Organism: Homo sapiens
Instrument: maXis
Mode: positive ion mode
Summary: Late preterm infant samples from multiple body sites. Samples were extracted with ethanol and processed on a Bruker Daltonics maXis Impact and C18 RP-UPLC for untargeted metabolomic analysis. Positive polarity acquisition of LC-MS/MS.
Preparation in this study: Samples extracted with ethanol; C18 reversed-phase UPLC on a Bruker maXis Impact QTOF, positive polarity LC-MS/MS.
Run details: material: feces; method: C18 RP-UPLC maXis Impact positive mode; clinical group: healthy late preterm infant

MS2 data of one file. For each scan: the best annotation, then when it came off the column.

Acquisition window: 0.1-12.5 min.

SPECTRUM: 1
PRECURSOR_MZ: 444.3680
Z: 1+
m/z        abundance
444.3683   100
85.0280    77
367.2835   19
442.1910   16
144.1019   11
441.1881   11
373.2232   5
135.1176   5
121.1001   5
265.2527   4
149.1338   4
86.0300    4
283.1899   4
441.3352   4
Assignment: Lipid: CAR 18:0;O (C25H49NO5, [M+H]+). RT 6.13 min.
Annotated peaks: 444.3683 = C25H50NO5+ precursor; 367.2835 = C22H39O4+ (loss of C3H11NO); 265.2527 = C18H33O+; 149.1338 = C11H17+; 144.1019 = C7H14NO2+; 135.1176 = C10H15+; 121.1001 = C9H13+; 85.0280 = C4H5O2+

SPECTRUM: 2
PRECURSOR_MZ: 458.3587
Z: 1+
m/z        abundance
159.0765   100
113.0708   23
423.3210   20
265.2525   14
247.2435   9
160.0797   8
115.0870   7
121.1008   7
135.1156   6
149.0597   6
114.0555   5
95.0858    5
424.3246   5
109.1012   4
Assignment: Ion formula C24H48N3O5+; adduct and structure open. RT 5.97 min.
Annotated peaks: 423.3210 = C24H43N2O4+ (loss of H2O + NH3); 265.2525 = C18H33O+; 247.2435 = C18H31+; 159.0765 = C6H11N2O3+; 149.0597 = C9H9O2+; 121.1008 = C9H13+; 115.0870 = C5H11N2O+; 114.0555 = C5H8NO2+; 113.0708 = C5H9N2O+; 109.1012 = C8H13+; 95.0858 = C7H11+

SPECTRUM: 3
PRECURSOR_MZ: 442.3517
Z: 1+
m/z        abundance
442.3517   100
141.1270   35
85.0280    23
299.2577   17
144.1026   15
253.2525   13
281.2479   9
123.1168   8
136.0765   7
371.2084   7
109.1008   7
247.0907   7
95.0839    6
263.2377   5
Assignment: Level 3: CAR 18:1;O | C25H47NO5 | [M+H]+. RT 6.29 min.
Annotated peaks: 442.3517 = C25H48NO5+ precursor; 299.2577 = C18H35O3+; 281.2479 = C18H33O2+; 263.2377 = C18H31O+; 253.2525 = C17H33O+; 144.1026 = C7H14NO2+; 141.1270 = C9H17O+; 136.0765 = C8H10NO+; 123.1168 = C9H15+; 109.1008 = C8H13+; 85.0280 = C4H5O2+

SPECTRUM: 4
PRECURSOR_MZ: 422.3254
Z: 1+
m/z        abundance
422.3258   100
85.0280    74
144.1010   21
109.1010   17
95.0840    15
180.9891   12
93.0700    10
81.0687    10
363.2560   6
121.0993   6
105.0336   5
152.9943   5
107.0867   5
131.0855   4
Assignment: Fragments are those of a acylcarnitine. Mass fits CAR 18:3, C25H43NO4, as [M+H]+. RT 6.49 min.
Annotated peaks: 422.3258 = C25H44NO4+ precursor; 363.2560 = C22H35O4+ (loss of C3H9N); 144.1010 = C7H14NO2+; 131.0855 = C10H11+; 109.1010 = C8H13+; 107.0867 = C8H11+; 105.0336 = C7H5O+; 93.0700 = C7H9+; 85.0280 = C4H5O2+

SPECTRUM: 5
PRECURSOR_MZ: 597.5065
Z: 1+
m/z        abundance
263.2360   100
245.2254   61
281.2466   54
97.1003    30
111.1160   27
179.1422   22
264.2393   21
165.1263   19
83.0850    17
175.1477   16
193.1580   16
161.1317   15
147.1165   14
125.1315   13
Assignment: Ion formula C36H69O6+; adduct and structure open. Likely class: Fatty Acyls. RT 6.79 min.
Annotated peaks: 281.2466 = C18H33O2+; 263.2360 = C18H31O+; 245.2254 = C18H29+; 193.1580 = C13H21O+; 179.1422 = C12H19O+; 175.1477 = C13H19+; 165.1263 = C11H17O+; 161.1317 = C12H17+; 147.1165 = C11H15+; 125.1315 = C9H17+; 111.1160 = C8H15+; 97.1003 = C7H13+; 83.0850 = C6H11+

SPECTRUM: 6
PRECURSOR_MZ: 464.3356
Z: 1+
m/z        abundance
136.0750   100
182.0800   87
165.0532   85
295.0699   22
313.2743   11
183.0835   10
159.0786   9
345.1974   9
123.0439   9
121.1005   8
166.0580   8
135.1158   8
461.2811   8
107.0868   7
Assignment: Ion C27H46NO5+, likely [M+H]+ of C27H45NO5; structure open. Likely class: Carboxylic acids and derivatives. RT 6.66 min.
Annotated peaks: 313.2743 = C19H37O3+; 182.0800 = C9H12NO3+; 136.0750 = C8H10NO+; 135.1158 = C10H15+; 123.0439 = C7H7O2+; 121.1005 = C9H13+; 107.0868 = C8H11+

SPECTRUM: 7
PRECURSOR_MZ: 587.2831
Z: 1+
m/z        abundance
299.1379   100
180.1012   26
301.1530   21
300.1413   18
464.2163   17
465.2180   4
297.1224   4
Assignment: Ion C33H39N4O6+, likely [M+H]+ of C33H38N4O6; structure open. Likely class: Tetrapyrroles and derivatives. RT 6.79 min.
Ranked candidates for C33H38N4O6 [M+H]+: C=CC1=C(C)C(=Cc2[nH]c(Cc3[nH]c(CC4NC(=O)C(C)=C4C=C)c(C)c3CCC(=O)O)c(CCC(=O)O)c2C)NC1=O (0.44); something else (0.56)
Annotated peaks: 464.2163 = C26H30N3O5+; 297.1224 = C17H17N2O3+; 180.1012 = C10H14NO2+
